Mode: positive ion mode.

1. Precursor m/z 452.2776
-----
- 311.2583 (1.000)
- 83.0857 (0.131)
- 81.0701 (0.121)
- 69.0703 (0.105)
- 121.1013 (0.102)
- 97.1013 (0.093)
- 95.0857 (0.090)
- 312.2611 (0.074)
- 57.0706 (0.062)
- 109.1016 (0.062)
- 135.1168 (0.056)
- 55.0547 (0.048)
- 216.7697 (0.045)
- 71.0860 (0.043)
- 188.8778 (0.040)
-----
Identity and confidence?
LPE 16:1, C21H42NO7P, [M+H]+; lysophosphatidylethanolamine by its class-specific fragments. RT = 5.7 min

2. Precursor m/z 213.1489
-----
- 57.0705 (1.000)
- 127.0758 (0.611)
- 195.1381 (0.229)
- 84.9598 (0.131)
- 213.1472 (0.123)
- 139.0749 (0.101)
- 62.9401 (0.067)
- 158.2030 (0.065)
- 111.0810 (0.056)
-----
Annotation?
Composition C12H21O3+; not identified further. Confidence 1.00. RT = 4.9 min

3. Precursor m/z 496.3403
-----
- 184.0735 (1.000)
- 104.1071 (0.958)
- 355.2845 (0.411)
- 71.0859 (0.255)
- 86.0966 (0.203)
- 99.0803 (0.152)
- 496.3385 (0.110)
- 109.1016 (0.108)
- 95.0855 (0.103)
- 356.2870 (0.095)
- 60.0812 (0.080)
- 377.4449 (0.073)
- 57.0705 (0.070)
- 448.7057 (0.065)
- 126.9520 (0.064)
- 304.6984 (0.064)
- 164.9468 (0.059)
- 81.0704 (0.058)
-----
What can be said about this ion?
[M+H]+ of LPC 16:0, C24H50NO7P (rule-based lipid annotation). RT = 6.3 min

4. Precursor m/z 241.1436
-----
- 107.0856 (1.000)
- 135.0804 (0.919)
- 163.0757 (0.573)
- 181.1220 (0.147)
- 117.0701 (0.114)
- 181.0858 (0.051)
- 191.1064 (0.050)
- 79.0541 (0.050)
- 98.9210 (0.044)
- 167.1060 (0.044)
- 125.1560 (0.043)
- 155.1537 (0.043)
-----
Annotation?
Likely formula C13H20O4 ([M+H]+, ion C13H21O4+). Confidence 0.92. RT = 5.3 min

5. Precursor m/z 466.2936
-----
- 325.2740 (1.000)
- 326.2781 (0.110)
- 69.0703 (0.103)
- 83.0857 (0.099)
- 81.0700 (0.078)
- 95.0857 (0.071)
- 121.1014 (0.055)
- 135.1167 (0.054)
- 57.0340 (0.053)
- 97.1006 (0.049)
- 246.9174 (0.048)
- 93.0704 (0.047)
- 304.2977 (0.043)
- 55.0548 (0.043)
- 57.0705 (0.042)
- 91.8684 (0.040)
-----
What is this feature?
Lipid: LPE 17:1 (C22H44NO7P, [M+H]+). RT = 6.0 min

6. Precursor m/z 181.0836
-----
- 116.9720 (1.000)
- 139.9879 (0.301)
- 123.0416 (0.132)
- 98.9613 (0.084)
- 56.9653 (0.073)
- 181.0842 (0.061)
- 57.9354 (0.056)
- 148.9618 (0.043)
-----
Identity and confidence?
No annotation. RT = 7.4 min

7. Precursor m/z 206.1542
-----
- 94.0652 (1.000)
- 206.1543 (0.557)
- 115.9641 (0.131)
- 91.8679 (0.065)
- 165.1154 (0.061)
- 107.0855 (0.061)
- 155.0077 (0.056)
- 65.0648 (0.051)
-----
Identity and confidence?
Likely formula C13H19NO ([M+H]+, ion C13H20NO+). Confidence 0.91. RT = 5.5 min

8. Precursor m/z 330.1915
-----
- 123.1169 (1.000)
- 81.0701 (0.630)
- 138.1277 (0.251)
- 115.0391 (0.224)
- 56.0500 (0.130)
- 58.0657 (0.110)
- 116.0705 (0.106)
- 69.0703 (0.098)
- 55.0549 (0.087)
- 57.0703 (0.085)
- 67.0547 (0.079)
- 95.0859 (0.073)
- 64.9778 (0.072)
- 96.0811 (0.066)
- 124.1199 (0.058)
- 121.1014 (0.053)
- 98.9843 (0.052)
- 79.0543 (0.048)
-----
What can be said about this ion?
Likely formula C16H27NO6 ([M+H]+, ion C16H28NO6+). Confidence 0.97. RT = 5.3 min

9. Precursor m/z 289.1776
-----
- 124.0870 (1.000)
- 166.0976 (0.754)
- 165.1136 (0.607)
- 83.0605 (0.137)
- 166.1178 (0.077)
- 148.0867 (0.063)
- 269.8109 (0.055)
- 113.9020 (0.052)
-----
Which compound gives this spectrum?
Likely formula C14H20N6O ([M+H]+, ion C14H21N6O+). Confidence 0.93. RT = 11.8 min

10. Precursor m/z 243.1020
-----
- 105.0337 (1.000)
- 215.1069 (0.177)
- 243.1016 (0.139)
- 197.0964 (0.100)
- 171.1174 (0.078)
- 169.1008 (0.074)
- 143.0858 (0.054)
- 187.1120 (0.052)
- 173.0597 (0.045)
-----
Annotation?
Composition C15H15O3+; not identified further. Confidence 1.00. RT = 5.4 min

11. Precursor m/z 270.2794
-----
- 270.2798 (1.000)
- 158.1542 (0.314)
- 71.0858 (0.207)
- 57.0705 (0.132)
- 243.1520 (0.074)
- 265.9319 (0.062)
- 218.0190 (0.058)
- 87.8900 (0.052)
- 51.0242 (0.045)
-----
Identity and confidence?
Likely formula C17H35NO ([M+H]+, ion C17H36NO+). Confidence 0.94. RT = 7.9 min.
Candidates for C17H35NO [M+H]+, with the chance of each: N,N-bis(2-ethylhexyl)formamide, CCCCC(CC)CN(C=O)CC(CC)CCCC, p=0.28; N,N-dioctylformamide, CCCCCCCCN(C=O)CCCCCCCC, p=0.06; N-octylnonanamide, CCCCCCCCNC(=O)CCCCCCCC, p=0.04; something else, p=0.62

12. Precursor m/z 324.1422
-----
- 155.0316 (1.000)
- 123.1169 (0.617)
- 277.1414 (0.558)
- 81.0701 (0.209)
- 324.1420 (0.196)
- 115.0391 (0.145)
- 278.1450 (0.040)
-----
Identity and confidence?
Likely formula C14H23NO6 ([M+Na]+, ion C14H23NNaO6+). Class: Fatty Acyls. Confidence 0.97. RT = 5.6 min

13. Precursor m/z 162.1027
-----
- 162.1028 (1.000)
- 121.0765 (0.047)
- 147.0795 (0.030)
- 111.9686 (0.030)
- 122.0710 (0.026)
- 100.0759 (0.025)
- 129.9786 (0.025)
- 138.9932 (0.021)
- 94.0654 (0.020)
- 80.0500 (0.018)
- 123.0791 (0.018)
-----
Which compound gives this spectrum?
Composition C9H12N3+; not identified further. Confidence 0.95. RT = 11.8 min

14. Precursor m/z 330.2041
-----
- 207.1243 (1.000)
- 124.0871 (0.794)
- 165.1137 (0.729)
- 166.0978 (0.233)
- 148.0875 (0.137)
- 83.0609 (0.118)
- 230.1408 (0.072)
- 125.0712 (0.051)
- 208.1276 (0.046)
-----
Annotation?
Composition C16H24N7O+; not identified further. Another ion of the same compound would help confirm this. Confidence 0.92. RT = 11.8 min

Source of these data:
Sample origin: Pseudomonas psychrophila
MS platform: Q Exactive
Preparation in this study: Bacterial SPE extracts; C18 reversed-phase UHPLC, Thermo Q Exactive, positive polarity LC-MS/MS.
Run details: method: C18 RP, positive, Q Exactive
Dataset: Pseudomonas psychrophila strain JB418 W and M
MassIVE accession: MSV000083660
